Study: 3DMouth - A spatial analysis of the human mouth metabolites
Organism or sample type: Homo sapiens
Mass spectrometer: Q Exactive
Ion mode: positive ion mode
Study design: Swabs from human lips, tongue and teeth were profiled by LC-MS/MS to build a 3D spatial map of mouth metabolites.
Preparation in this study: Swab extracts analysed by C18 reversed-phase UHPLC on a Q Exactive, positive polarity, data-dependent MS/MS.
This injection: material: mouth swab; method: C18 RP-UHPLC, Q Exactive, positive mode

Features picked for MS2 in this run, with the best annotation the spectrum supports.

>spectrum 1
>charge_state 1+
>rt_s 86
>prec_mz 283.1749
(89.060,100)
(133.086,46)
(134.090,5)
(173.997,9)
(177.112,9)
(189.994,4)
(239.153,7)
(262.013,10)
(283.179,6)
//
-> [M+H]+ of Hexaethylene glycol (C12H26O7); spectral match. OCCOCCOCCOCCOCCOCCO.
Annotated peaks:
283.179 = C12H27O7+ precursor
177.112 = C8H17O4+ (piece *CCOCCOCCOCCO)
89.060 = C4H9O2+ (piece *CCOCCO)

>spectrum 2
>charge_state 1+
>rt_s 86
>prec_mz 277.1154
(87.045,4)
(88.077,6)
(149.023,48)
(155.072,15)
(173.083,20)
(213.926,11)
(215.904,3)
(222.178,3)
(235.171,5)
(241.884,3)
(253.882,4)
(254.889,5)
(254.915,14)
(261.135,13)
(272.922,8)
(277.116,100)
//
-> Ion C12H18N2NaO4+, likely [M+Na]+ of C12H18N2O4; structure open. Class: Benzene and substituted derivatives. This ion alone may not settle the call.
Annotated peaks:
277.116 = C12H18N2NaO4+ precursor
88.077 = C4H10NO+ (loss of C8H8NNaO3)
87.045 = C4H7O2+ (loss of C8H11N2NaO2)

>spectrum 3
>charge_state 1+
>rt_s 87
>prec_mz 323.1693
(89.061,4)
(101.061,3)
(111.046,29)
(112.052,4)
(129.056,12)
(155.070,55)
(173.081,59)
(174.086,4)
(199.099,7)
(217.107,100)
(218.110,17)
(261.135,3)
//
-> The ion is C14H27O8+. Class: Fatty Acyls.
Annotated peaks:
217.107 = C10H17O5+ (loss of C4H10O3)
129.056 = C6H9O3+ (loss of C8H18O5)
111.046 = C6H7O2+
89.061 = C4H9O2+

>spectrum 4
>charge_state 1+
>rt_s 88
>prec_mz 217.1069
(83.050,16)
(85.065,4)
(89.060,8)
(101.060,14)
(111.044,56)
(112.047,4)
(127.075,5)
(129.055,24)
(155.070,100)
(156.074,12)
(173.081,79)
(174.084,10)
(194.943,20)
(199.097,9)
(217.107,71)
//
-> The ion is C10H17O5+.
Annotated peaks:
217.107 = C10H17O5+ precursor
199.097 = C10H15O4+ (loss of H2O)
129.055 = C6H9O3+ (loss of C4H8O2)
127.075 = C7H11O2+ (loss of C3H6O3)
111.044 = C6H7O2+ (loss of C4H10O3)
101.060 = C5H9O2+ (loss of C5H8O3)
89.060 = C4H9O2+ (loss of C6H8O3)
83.050 = C5H7O+ (loss of C5H10O4)

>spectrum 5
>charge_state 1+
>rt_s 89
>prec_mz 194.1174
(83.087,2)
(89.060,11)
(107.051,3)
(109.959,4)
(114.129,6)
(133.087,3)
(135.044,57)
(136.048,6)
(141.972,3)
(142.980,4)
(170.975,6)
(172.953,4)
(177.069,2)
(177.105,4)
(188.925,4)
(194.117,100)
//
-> The ion is C11H16NO2+.
Annotated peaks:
194.117 = C11H16NO2+ precursor
135.044 = C8H7O2+ (loss of C3H9N)
107.051 = C7H7O+ (loss of C4H9NO)
